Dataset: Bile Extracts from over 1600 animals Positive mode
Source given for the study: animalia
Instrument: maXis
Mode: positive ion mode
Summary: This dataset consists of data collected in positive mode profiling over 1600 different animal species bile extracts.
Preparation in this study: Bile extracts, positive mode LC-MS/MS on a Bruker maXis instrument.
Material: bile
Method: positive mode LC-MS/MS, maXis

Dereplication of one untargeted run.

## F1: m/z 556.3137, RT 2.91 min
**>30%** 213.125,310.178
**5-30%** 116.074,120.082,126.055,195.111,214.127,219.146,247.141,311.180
C29H42N5O6+; most likely C29H41N5O6 as [M+H]+. No structure assigned. Class: Polypeptides. Estimated probability 0.96.
Ranked candidates for C29H41N5O6 [M+H]+: 10% CC(C)C(NC(=O)C(N)Cc1ccccc1)C(=O)N1CCCC1C(=O)N1CCCC1C(=O)N1CCCC1C(=O)O (in silico) | 4% CC(C)C(N)C(=O)NC(Cc1ccccc1)C(=O)N1CCCC1C(=O)N1CCCC1C(=O)N1CCCC1C(=O)O (in silico) | 86% none of these

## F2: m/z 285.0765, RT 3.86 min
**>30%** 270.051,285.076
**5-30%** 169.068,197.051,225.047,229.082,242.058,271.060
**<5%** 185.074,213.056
C16H13O5+; most likely C16H12O5 as [M+H]+. No structure assigned. Estimated probability 0.90.

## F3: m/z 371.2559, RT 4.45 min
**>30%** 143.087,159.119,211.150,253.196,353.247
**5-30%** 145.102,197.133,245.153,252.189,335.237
Ion formula C24H35O3+; adduct and structure open. Class: Steroids and steroid derivatives. Estimated probability 1.00.

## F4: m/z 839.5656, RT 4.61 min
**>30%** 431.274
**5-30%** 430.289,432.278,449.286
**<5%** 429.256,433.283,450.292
Ion formula C48H80NaO10+; adduct and structure open. Class: Steroids and steroid derivatives. Estimated probability 1.00.

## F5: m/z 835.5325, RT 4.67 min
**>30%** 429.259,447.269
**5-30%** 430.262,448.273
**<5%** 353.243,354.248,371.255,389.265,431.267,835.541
Ion formula C48H76NaO10+; adduct and structure open. Class: Steroids and steroid derivatives. Estimated probability 0.97.

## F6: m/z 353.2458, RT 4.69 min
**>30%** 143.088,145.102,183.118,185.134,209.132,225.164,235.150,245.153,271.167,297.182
Ion formula C24H33O2+; adduct and structure open. Class: Steroids and steroid derivatives. Estimated probability 1.00.

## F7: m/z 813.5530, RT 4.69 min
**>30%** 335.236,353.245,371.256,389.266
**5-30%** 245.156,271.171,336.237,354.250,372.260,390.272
Ion formula C48H77O10+; adduct and structure open. Class: Steroids and steroid derivatives. Estimated probability 1.00.

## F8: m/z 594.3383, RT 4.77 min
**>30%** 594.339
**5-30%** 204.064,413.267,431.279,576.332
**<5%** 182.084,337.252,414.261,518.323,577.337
[M+Na]+ of C33H49NO7. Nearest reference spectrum Tyr-CA, CC(CCC(=O)NC(Cc1ccc(O)cc1)C(=O)O)C1CCC2C3C(O)CC4CC(O)CCC4(C)C3CC(O)C12C; the fit is partial, so an isomer is as likely.
